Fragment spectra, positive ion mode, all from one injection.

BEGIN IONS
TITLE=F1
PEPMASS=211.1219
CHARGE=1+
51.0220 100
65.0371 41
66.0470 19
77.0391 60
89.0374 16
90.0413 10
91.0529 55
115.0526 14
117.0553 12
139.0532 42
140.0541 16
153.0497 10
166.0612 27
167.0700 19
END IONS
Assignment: Ion C14H15N2+, likely [M+H]+ of C14H14N2; structure open. Observed at 1.8 min.
Fragment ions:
- 51.0220 C4H3+
- 65.0371 C5H5+
- 77.0391 C6H5+
- 89.0374 C7H5+
- 91.0529 C7H7+
- 115.0526 C9H7+
- 139.0532 C11H7+
Chance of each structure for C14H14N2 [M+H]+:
- N,N-diphenylaziridin-1-amine, c1ccc(N(c2ccccc2)N2CC2)cc1 7%
- 2-ethenyl-1,1-diphenylhydrazine, C=CNN(c1ccccc1)c1ccccc1 5%
- none of these 88%

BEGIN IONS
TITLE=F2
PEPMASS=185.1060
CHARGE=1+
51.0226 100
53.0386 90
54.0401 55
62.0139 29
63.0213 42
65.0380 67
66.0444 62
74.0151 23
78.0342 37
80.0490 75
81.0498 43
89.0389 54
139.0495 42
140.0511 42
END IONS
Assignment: Ion C12H13N2+, likely [M+H]+ of C12H12N2; structure open. Observed at 1.8 min.
Fragment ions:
- 51.0226 C4H3+
- 53.0386 C4H5+
- 63.0213 C5H3+
- 65.0380 C5H5+
- 78.0342 C5H4N+
- 80.0490 C5H6N+
- 89.0389 C7H5+

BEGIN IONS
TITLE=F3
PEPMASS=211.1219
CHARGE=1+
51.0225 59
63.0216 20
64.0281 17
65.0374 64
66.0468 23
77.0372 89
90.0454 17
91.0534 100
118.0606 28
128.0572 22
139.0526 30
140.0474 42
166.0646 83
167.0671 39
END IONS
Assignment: Ion C14H15N2+, likely [M+H]+ of C14H14N2; structure open. Observed at 1.8 min.
Fragment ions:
- 51.0225 C4H3+
- 63.0216 C5H3+
- 65.0374 C5H5+
- 77.0372 C6H5+
- 91.0534 C7H7+
- 139.0526 C11H7+
- 140.0474 C10H6N+
- 166.0646 C12H8N+
Chance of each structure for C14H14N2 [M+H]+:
- N,N-diphenylaziridin-1-amine, c1ccc(N(c2ccccc2)N2CC2)cc1 7%
- 2-ethenyl-1,1-diphenylhydrazine, C=CNN(c1ccccc1)c1ccccc1 5%
- none of these 88%

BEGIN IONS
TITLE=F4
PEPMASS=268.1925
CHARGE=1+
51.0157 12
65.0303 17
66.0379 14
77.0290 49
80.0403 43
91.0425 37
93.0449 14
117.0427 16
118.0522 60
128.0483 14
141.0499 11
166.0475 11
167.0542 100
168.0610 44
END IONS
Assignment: Not annotated. Observed at 1.9 min.

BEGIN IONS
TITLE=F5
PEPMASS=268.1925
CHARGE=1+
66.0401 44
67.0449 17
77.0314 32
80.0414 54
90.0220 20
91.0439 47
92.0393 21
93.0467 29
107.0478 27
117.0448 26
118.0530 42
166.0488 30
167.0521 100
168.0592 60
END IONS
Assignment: Not annotated. Observed at 1.9 min.

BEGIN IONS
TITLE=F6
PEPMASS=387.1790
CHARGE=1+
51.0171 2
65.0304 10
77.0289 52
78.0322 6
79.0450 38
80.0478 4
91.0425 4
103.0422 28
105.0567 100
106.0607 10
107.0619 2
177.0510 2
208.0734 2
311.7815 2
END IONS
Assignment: Not annotated. Observed at 1.9 min.

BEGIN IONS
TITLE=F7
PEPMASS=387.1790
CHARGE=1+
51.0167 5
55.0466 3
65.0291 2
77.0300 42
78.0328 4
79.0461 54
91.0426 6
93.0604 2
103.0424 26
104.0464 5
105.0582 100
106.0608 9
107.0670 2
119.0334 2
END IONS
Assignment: No confident match or formula. Observed at 1.9 min.

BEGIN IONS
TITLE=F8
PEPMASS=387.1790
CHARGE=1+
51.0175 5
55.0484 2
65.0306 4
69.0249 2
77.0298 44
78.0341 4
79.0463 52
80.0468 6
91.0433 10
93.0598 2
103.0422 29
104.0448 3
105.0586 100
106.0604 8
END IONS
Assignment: Unassigned. Observed at 1.9 min.

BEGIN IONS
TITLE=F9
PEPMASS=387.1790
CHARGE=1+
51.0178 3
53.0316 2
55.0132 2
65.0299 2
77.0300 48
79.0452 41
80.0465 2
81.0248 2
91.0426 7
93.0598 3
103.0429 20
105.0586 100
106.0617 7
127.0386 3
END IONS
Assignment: Not annotated. Observed at 2.0 min.

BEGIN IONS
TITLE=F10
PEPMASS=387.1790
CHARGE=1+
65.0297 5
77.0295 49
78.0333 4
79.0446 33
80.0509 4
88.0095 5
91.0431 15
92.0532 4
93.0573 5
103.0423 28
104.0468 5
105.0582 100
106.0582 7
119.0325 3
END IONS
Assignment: No confident match or formula. Observed at 2.0 min.

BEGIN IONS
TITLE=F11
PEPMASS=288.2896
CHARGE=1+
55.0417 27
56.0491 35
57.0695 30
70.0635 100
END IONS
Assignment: The ion is C17H38NO2+. Observed at 2.1 min.
Fragment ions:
- 56.0491 C3H6N+
- 57.0695 C4H9+
- 70.0635 C4H8N+

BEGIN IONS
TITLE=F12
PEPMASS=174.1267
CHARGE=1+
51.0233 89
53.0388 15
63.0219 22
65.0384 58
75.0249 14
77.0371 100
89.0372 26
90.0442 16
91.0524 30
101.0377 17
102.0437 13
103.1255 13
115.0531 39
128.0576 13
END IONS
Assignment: The ion is C12H16N+. Observed at 2.1 min.
Fragment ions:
- 51.0233 C4H3+
- 53.0388 C4H5+
- 63.0219 C5H3+
- 65.0384 C5H5+
- 77.0371 C6H5+
- 89.0372 C7H5+
- 91.0524 C7H7+
- 101.0377 C8H5+
- 115.0531 C9H7+

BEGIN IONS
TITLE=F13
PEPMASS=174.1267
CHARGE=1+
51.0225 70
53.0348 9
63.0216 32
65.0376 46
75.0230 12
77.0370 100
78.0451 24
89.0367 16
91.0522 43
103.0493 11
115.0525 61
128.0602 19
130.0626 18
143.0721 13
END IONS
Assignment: The ion is C12H16N+. Observed at 2.1 min.
Fragment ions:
- 51.0225 C4H3+
- 63.0216 C5H3+
- 65.0376 C5H5+
- 77.0370 C6H5+
- 89.0367 C7H5+
- 115.0525 C9H7+

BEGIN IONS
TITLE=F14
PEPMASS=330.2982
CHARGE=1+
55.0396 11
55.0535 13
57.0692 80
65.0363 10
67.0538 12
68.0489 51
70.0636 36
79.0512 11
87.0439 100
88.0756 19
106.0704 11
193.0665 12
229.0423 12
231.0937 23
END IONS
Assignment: The ion is C19H40NO3+. Observed at 2.2 min.
Fragment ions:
- 55.0535 C4H7+
- 57.0692 C4H9+
- 67.0538 C5H7+
- 68.0489 C4H6N+
- 70.0636 C4H8N+
- 87.0439 C4H7O2+
- 88.0756 C4H10NO+

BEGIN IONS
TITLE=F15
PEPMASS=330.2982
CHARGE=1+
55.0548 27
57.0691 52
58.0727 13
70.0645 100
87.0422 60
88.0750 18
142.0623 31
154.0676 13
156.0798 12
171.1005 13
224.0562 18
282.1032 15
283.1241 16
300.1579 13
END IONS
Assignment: The ion is C19H40NO3+. Observed at 2.2 min.
Fragment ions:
- 55.0548 C4H7+
- 57.0691 C4H9+
- 70.0645 C4H8N+
- 87.0422 C4H7O2+
- 88.0750 C4H10NO+
- 171.1005 C9H15O3+

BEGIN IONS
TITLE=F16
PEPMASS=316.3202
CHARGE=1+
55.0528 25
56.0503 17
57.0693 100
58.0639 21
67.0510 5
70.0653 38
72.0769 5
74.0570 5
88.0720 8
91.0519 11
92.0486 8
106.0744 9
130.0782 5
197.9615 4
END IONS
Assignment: The ion is C19H42NO2+. Observed at 2.2 min.
Fragment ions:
- 55.0528 C4H7+
- 56.0503 C3H6N+
- 57.0693 C4H9+
- 58.0639 C3H8N+
- 70.0653 C4H8N+
Chance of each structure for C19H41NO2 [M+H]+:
- 2-[2-hydroxyethyl(pentadecyl)amino]ethanol, CCCCCCCCCCCCCCCN(CCO)CCO 26%
- none of these 74%

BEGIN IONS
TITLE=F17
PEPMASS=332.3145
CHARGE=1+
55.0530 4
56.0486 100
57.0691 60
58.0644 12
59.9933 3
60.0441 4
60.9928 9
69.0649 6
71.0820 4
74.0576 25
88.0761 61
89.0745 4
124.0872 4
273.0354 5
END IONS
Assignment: The ion is C19H42NO3+. Class: Organonitrogen compounds. Observed at 2.3 min.
Fragment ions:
- 55.0530 C4H7+
- 56.0486 C3H6N+
- 57.0691 C4H9+
- 58.0644 C3H8N+
- 60.0441 C2H6NO+
- 60.9928 CHO3+
- 88.0761 C4H10NO+
Chance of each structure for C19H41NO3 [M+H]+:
- CCCCCCCCCCCCCCC[N+]([O-])(CCO)CCO (in silico) 13%
- 2-[3-dodecoxypropyl(2-hydroxyethyl)amino]ethanol, CCCCCCCCCCCCOCCCN(CCO)CCO 4%
- CCCCCCCCCCCCCCOCN(CCO)CCO (in silico) 3%
- none of these 80%

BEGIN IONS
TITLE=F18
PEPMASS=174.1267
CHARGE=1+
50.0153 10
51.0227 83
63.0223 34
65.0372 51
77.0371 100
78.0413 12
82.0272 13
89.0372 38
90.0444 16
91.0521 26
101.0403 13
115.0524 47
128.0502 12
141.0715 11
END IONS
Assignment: The ion is C12H16N+. Observed at 2.4 min.
Fragment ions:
- 51.0227 C4H3+
- 63.0223 C5H3+
- 65.0372 C5H5+
- 77.0371 C6H5+
- 89.0372 C7H5+
- 115.0524 C9H7+

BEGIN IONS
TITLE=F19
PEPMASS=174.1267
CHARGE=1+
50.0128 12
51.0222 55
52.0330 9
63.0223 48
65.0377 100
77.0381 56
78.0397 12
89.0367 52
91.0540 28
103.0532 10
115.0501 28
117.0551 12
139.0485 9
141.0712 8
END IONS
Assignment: The ion is C12H16N+. Observed at 2.4 min.
Fragment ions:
- 51.0222 C4H3+
- 63.0223 C5H3+
- 65.0377 C5H5+
- 77.0381 C6H5+
- 89.0367 C7H5+
- 91.0540 C7H7+
- 103.0532 C8H7+

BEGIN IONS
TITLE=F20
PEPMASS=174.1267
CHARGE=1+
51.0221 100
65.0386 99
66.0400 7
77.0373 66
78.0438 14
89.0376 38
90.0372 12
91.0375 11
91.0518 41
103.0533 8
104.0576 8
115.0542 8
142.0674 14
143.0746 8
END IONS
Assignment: The ion is C12H16N+. Observed at 2.5 min.
Fragment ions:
- 51.0221 C4H3+
- 65.0386 C5H5+
- 77.0373 C6H5+
- 89.0376 C7H5+
- 103.0533 C8H7+
- 115.0542 C9H7+

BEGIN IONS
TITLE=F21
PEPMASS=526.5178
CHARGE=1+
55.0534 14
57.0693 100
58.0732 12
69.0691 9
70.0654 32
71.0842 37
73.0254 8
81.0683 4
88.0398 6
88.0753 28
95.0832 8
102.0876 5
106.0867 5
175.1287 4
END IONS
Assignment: The ion is C33H68NO3+. Observed at 2.5 min.
Fragment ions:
- 55.0534 C4H7+
- 57.0693 C4H9+
- 69.0691 C5H9+
- 71.0842 C5H11+
- 81.0683 C6H9+

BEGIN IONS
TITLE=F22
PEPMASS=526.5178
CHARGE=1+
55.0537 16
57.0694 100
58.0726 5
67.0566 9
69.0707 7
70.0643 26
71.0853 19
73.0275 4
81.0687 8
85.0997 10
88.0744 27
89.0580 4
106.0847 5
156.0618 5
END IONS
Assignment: The ion is C33H68NO3+. Observed at 2.6 min.
Fragment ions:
- 55.0537 C4H7+
- 57.0694 C4H9+
- 69.0707 C5H9+
- 71.0853 C5H11+
- 81.0687 C6H9+
- 85.0997 C6H13+

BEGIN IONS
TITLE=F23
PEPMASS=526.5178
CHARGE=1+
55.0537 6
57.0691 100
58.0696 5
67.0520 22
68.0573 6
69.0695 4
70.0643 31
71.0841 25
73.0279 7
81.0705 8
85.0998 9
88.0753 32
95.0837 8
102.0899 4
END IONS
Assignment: The ion is C33H68NO3+. Observed at 2.6 min.
Fragment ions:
- 55.0537 C4H7+
- 57.0691 C4H9+
- 69.0695 C5H9+
- 71.0841 C5H11+
- 73.0279 C3H5O2+
- 81.0705 C6H9+
- 85.0998 C6H13+
- 95.0837 C7H11+

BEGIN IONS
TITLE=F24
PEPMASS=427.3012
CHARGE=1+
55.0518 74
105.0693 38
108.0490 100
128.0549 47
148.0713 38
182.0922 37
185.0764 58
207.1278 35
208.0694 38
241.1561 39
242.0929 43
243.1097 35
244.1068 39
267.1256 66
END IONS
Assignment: Not annotated. Observed at 2.6 min.

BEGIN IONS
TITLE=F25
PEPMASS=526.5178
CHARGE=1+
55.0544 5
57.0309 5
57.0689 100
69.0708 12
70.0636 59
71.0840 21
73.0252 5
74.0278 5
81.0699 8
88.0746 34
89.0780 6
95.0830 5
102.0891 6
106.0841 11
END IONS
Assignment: The ion is C33H68NO3+. Observed at 2.7 min.
Fragment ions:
- 55.0544 C4H7+
- 57.0689 C4H9+
- 69.0708 C5H9+
- 71.0840 C5H11+
- 81.0699 C6H9+

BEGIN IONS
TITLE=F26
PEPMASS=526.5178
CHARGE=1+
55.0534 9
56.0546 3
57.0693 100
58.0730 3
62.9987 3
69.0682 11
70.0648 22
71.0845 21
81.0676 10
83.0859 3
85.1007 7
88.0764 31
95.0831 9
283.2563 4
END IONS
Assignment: The ion is C33H68NO3+. Observed at 2.8 min.
Fragment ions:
- 55.0534 C4H7+
- 57.0693 C4H9+
- 69.0682 C5H9+
- 71.0845 C5H11+
- 85.1007 C6H13+

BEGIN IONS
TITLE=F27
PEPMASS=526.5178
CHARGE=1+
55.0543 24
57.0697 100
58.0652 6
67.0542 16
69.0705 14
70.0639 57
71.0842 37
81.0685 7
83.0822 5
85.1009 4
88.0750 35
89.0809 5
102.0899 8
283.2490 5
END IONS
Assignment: The ion is C33H68NO3+. Observed at 2.8 min.
Fragment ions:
- 55.0543 C4H7+
- 57.0697 C4H9+
- 67.0542 C5H7+
- 69.0705 C5H9+
- 71.0842 C5H11+
- 81.0685 C6H9+
- 85.1009 C6H13+

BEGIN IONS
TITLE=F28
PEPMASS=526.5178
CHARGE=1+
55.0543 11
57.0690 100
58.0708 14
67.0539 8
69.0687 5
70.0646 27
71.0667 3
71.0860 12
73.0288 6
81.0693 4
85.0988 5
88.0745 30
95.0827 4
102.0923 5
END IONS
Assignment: The ion is C33H68NO3+. Observed at 2.8 min.
Fragment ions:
- 55.0543 C4H7+
- 57.0690 C4H9+
- 67.0539 C5H7+
- 69.0687 C5H9+
- 71.0860 C5H11+
- 73.0288 C3H5O2+

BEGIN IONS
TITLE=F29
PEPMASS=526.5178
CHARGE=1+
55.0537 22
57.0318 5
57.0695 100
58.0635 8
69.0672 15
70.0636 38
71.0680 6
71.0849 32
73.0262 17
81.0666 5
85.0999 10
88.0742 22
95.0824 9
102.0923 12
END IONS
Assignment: The ion is C33H68NO3+. Observed at 2.8 min.
Fragment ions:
- 55.0537 C4H7+
- 57.0318 C3H5O+
- 57.0695 C4H9+
- 71.0849 C5H11+
- 85.0999 C6H13+

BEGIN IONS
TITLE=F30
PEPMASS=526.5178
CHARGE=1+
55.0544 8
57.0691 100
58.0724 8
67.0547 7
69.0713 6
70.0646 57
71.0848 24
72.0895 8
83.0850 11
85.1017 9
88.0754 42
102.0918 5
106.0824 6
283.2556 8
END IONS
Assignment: The ion is C33H68NO3+. Observed at 2.9 min.
Fragment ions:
- 55.0544 C4H7+
- 57.0691 C4H9+
- 67.0547 C5H7+
- 69.0713 C5H9+
- 71.0848 C5H11+
- 83.0850 C6H11+
- 85.1017 C6H13+

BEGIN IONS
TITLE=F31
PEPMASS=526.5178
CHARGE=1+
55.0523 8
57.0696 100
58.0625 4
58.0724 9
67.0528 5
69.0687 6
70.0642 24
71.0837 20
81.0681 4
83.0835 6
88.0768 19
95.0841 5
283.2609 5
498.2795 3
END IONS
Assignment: The ion is C33H68NO3+. Observed at 2.9 min.
Fragment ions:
- 57.0696 C4H9+
- 67.0528 C5H7+
- 69.0687 C5H9+
- 71.0837 C5H11+
- 81.0681 C6H9+
- 95.0841 C7H11+
- 283.2609 C18H35O2+

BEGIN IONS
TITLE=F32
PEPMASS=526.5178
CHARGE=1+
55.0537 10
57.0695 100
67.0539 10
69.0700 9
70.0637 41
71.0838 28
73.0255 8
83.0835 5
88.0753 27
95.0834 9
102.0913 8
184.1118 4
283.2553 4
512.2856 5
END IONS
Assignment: The ion is C33H68NO3+. Observed at 2.9 min.
Fragment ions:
- 55.0537 C4H7+
- 57.0695 C4H9+
- 67.0539 C5H7+
- 69.0700 C5H9+
- 71.0838 C5H11+

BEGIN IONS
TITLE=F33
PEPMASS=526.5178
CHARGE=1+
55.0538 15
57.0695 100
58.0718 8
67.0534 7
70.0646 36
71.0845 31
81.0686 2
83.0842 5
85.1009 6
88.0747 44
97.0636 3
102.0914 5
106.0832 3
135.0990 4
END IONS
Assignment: The ion is C33H68NO3+. Observed at 2.9 min.
Fragment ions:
- 55.0538 C4H7+
- 57.0695 C4H9+
- 67.0534 C5H7+
- 71.0845 C5H11+
- 83.0842 C6H11+
- 85.1009 C6H13+

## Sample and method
Species: Antarctic bacteria
Instrument: Agilent QTOF
Preparation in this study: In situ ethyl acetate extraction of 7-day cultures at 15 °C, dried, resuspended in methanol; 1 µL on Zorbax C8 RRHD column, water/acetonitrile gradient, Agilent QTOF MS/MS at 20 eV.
Medium: ISP4
Dataset: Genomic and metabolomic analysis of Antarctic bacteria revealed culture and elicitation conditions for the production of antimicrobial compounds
Keywords: Metabolome, Antarctic, Bacteria
